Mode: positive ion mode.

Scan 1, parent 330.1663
strong (>30%): 86.097 [C5H12N+] 106.050 [C3H8NO3+] 154.086 [C8H12NO2+] 197.129 [C10H17N2O2+]
medium (5-30%): 60.045 [C2H6NO+] 84.045 [C4H6NO+] 85.029 [C4H5O2+] 88.039 [C3H6NO2+] 100.076 [C5H10NO+] 105.034 [C7H5O+] 109.065 [C7H9O+] 122.027 129.066 [C5H9N2O2+] 130.050 [C5H8NO3+] 135.092 [C8H11N2+] 141.066 [C6H9N2O2+] 155.118 [C8H15N2O+] 164.071 [C9H10NO2+] 167.107 [C10H15O2+] 183.113 [C9H15N2O2+] 184.043 192.066 210.076 [C10H12NO4+] 224.038 225.124 [C11H17N2O3+] 259.075 267.080 312.155 [C14H22N3O5+]
weak (<5%): 116.071 [C5H10NO2+] 136.076 [C8H10NO+] 153.102 164.038 166.087 180.065 211.108 277.085
Interpretation: The ion is C14H24N3O6+. Elutes at 1.5 min.

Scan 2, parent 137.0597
strong (>30%): 81.070 [C6H9+] 91.054 [C7H7+] 109.065 [C7H9O+] 137.060 [C8H9O2+ (precursor)]
medium (5-30%): 55.018 [C3H3O+] 58.029 67.055 [C5H7+] 79.055 [C6H7+] 92.058 93.070 [C7H9+] 94.065 95.049 [C6H7O+] 95.085 96.044 105.034 [C7H5O+] 109.028 [C6H5O2+] 109.101 110.060 118.065 119.049 [C8H7O+] 119.085 120.044 122.036 [C7H6O2+•]
weak (<5%): 65.039 69.034 81.034 121.029 [C7H5O2+]
Interpretation: The ion is C8H9O2+. Elutes at 1.5 min.

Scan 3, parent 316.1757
strong (>30%): 85.029 [C4H5O2+] 137.060 [C8H9O2+] 216.123 [C10H18NO4+] 316.175 [C15H26NO6+ (precursor)]
medium (5-30%): 60.081 [C3H10N+] 81.070 [C6H9+] 85.065 [C5H9O+] 86.097 [C5H12N+] 105.034 [C7H5O+] 109.065 [C7H9O+] 127.075 [C7H11O2+] 144.102 [C7H14NO2+] 155.070 [C8H11O3+] 159.065 [C7H11O4+] 173.081 [C8H13O4+] 176.092 [C7H14NO4+] 208.006 211.097 [C11H15O4+] 231.022 239.092 [C12H15O5+] 257.102 [C12H17O6+]
weak (<5%): 70.065 84.081 99.044 102.091 115.039 130.050 136.076 138.063 140.071 141.055 [C7H9O3+] 141.089 154.086 [C8H12NO2+] 185.056 209.985 249.008
Interpretation: Fragments are those of a acylcarnitine. Mass fits CAR 8:2;O2, C15H25NO6, as [M+H]+. Elutes at 1.5 min.

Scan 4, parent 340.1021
strong (>30%): 132.044 [C8H6NO+] 164.071 [C9H10NO2+]
medium (5-30%): 76.076 [C3H10NO+] 146.060 [C9H8NO+] 176.071 [C10H10NO2+] 177.102 206.081 [C11H12NO3+] 229.073 304.081 [C15H14NO6+]
weak (<5%): 85.029 120.081 129.091 135.092 141.018 [C6H5O4+] 149.047 165.074 166.086 188.071 [C11H10NO2+] 204.065 230.081 260.091 322.092 [C15H16NO7+]
Interpretation: Likely formula C15H17NO8 ([M+H]+, ion C15H18NO8+). Elutes at 1.5 min.

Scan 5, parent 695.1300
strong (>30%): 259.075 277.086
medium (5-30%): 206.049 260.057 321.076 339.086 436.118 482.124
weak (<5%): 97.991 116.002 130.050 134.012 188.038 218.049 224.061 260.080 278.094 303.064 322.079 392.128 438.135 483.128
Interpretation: No confident match or formula. Elutes at 1.5 min.

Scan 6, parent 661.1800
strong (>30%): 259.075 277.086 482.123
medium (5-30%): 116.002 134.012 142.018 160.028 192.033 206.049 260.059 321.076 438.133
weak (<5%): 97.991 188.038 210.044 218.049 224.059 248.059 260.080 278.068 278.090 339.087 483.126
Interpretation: No annotation. Elutes at 1.5 min.

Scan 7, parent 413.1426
strong (>30%): 136.062 [C5H6N5+] 162.041 [C6H4N5O+] 281.099 [C10H13N6O4+]
medium (5-30%): 105.033 118.065 120.066 [C4H10NO3+] 208.006 325.063 343.074
weak (<5%): 268.042 282.102 326.066
Interpretation: Level 3: C15H20N6O8 | [M+H]+ | N6-Threonylcarbamoyladenosine or isomer | CC(O)C(NC(=O)Nc1ncnc2c1ncn2C1OC(CO)C(O)C1O)C(=O)O. Compound class: Purine nucleosides. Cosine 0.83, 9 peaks. Elutes at 1.5 min.

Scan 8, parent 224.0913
strong (>30%): 60.045 [C2H6NO+] 88.039 [C3H6NO2+] 91.054 [C7H7+] 106.050 [C3H8NO3+]
medium (5-30%): 105.034 [C7H5O+] 113.060 [C6H9O2+] 149.060 [C9H9O2+] 206.081 [C11H12NO3+] 224.092 [C11H14NO4+ (precursor)]
weak (<5%): 61.011 69.070 71.049 95.049 115.058 115.076 [C6H11O2+] 120.080 132.081 160.076 165.102 168.077 177.103 178.086 205.098
Interpretation: Likely formula C11H13NO4 ([M+H]+, ion C11H14NO4+). Class: Carboxylic acids and derivatives. Elutes at 1.5 min.
Possible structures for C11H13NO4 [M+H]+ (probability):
- phenylacetylserine, O=C(Cc1ccccc1)NC(CO)C(=O)O 0.22
- none of these 0.78

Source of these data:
Organism: Homo sapiens
Acquired on: Q Exactive
Sample metadata: clinical group: healthy; method: C18 positive ESI, Q Exactive; material: urine; extract: methanol
Data set: Amerindians UrbanizationGradient
